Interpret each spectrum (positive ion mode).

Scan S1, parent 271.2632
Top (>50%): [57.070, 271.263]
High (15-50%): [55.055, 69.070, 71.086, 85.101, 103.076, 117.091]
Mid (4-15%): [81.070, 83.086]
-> Likely formula C17H34O2 ([M+H]+, ion C17H35O2+). Elutes at 458 s.
Peaks: 271.263 C17H35O2+ precursor; 117.091 C6H13O2+; 103.076 C5H11O2+; 85.101 C6H13+; 83.086 C6H11+; 81.070 C6H9+; 71.086 C5H11+; 69.070 C5H9+; 57.070 C4H9+; 55.055 C4H7+
Candidates for C17H34O2 [M+H]+, with the chance of each: Methyl hexadecanoate, CCCCCCCCCCCCCCCC(=O)OC 37%; not listed 63%

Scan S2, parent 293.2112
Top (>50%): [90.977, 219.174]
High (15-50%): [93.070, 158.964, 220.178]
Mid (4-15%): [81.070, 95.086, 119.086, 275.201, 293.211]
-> The ion is C18H29O3+. Elutes at 316 s.
Peaks: 293.211 C18H29O3+ precursor; 275.201 C18H27O2+; 219.174 C15H23O+; 119.086 C9H11+; 95.086 C7H11+; 93.070 C7H9+; 81.070 C6H9+

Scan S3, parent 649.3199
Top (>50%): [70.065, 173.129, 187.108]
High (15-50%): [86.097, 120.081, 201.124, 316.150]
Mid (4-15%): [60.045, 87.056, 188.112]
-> Likely formula C30H44N6O10 ([M+H]+, ion C30H45N6O10+). Class: Polypeptides. Elutes at 170 s.
Peaks: 316.150 C13H22N3O6+; 201.124 C9H17N2O3+; 187.108 C8H15N2O3+; 173.129 C8H17N2O2+; 120.081 C8H10N+; 87.056 C3H7N2O+; 86.097 C5H12N+; 70.065 C4H8N+; 60.045 C2H6NO+
Candidates for C30H44N6O10 [M+H]+, with the chance of each: CC(C)CC(NC(=O)C(N)CO)C(=O)NC(CC(=O)O)C(=O)NC(Cc1ccccc1)C(=O)N1CCCC1C(=O)NC(C)C(=O)O (in silico) 17%; not listed 83%

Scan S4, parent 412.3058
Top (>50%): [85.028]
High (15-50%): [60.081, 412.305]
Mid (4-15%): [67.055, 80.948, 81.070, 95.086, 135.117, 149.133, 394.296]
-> CAR 16:2;O, C23H41NO5, [M+H]+; acylcarnitine by its class-specific fragments. Elutes at 242 s.
Peaks: 412.305 C23H42NO5+ precursor; 394.296 C23H40NO4+; 149.133 C11H17+; 135.117 C10H15+; 95.086 C7H11+; 85.028 C4H5O2+; 81.070 C6H9+; 67.055 C5H7+; 60.081 C3H10N+

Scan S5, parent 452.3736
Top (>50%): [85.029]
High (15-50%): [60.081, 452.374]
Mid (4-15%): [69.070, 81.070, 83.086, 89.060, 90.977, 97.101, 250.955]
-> The ion is C27H50NO4+. Elutes at 334 s.
Peaks: 452.374 C27H50NO4+ precursor; 97.101 C7H13+; 85.029 C4H5O2+; 83.086 C6H11+; 81.070 C6H9+; 69.070 C5H9+; 60.081 C3H10N+

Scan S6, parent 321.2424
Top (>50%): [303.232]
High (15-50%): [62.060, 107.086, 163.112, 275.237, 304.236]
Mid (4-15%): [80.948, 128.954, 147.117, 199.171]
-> The ion is C20H33O3+. Elutes at 284 s.
Peaks: 303.232 C20H31O2+; 275.237 C19H31O+; 199.171 C12H23O2+; 163.112 C11H15O+; 147.117 C11H15+; 107.086 C8H11+

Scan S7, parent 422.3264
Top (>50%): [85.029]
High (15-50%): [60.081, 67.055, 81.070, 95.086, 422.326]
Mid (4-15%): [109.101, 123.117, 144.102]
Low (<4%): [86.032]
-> CAR 18:3, C25H43NO4, [M+H]+; acylcarnitine by its class-specific fragments. Elutes at 295 s.
Peaks: 422.326 C25H44NO4+ precursor; 144.102 C7H14NO2+; 123.117 C9H15+; 109.101 C8H13+; 95.086 C7H11+; 85.029 C4H5O2+; 81.070 C6H9+; 67.055 C5H7+; 60.081 C3H10N+

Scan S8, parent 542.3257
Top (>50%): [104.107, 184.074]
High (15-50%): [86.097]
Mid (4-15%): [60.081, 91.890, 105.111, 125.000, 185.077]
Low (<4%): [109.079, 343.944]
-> [M+H]+ of LPC 20:5, C28H48NO7P (rule-based lipid annotation). Double-bond position and branching are not determined. Elutes at 292 s.
Peaks: 184.074 C5H15NO4P+; 125.000 C2H6O4P+; 104.107 C5H14NO+; 86.097 C5H12N+; 60.081 C3H10N+

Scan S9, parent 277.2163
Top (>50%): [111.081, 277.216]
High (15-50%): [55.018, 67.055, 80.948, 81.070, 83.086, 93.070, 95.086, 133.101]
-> The ion is C18H29O2+. Elutes at 329 s.
Peaks: 277.216 C18H29O2+ precursor; 133.101 C10H13+; 111.081 C7H11O+; 95.086 C7H11+; 93.070 C7H9+; 83.086 C6H11+; 81.070 C6H9+; 67.055 C5H7+; 55.018 C3H3O+

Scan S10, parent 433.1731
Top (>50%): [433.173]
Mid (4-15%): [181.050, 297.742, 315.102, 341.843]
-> The ion is C23H26N2NaO5+. Elutes at 201 s.
Peaks: 433.173 C23H26N2NaO5+ precursor; 315.102 C21H15O3+; 181.050 C9H9O4+

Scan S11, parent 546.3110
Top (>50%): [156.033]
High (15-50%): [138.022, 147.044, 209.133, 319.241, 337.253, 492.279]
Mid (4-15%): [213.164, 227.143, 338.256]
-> Likely formula C27H47NO8S ([M+H]+, ion C27H48NO8S+). Elutes at 216 s.
Peaks: 492.279 C27H42NO5S+; 337.253 C24H33O+; 319.241 C24H31+; 227.143 C16H19O+; 213.164 C16H21+; 209.133 C16H17+; 156.033 C3H10NO4S+; 147.044 C9H7O2+; 138.022 C3H8NO3S+
Candidates for C27H47NO8S [M+H]+, with the chance of each: CC(CCC(=O)NC(CO)CS(=O)(=O)O)C1CCC2C3C(O)CC4CC(O)CCC4(C)C3CC(O)C12C 45%; CC(CCC(=O)NCC(O)CS(=O)(=O)O)C1CCC2C3C(O)CC4CC(O)CCC4(C)C3CC(O)C12C (in silico) 7%; not listed 48%

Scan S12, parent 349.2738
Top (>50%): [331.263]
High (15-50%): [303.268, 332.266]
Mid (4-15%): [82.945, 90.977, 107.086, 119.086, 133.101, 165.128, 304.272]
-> The ion is C22H37O3+. Elutes at 306 s.
Peaks: 331.263 C22H35O2+; 303.268 C21H35O+; 165.128 C11H17O+; 133.101 C10H13+; 119.086 C9H11+; 107.086 C8H11+

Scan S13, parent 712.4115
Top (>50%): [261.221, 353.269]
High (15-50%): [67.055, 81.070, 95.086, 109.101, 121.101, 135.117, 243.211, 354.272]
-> Likely formula C33H58O15 ([M+NH4]+, ion C33H62NO15+). Elutes at 246 s.
Peaks: 353.269 C21H37O4+; 261.221 C18H29O+; 243.211 C18H27+; 135.117 C10H15+; 121.101 C9H13+; 109.101 C8H13+; 95.086 C7H11+; 81.070 C6H9+; 67.055 C5H7+

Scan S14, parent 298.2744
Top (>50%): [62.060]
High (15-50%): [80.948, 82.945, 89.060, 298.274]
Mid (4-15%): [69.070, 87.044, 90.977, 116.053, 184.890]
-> Lipid: NAE 16:1 (C18H35NO2, [M+H]+). Elutes at 343 s.
Peaks: 298.274 C18H36NO2+ precursor; 87.044 C4H7O2+; 69.070 C5H9+; 62.060 C2H8NO+

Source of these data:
Organism: Mus musculus
Acquired on: Q Exactive
Preparation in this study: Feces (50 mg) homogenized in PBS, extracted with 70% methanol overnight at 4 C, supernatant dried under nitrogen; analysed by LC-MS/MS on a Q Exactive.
Material: feces
Treatment: mono-colonized with Fusobacterium mortiforum
Project: Mono-Colonized GF Reporter Mice
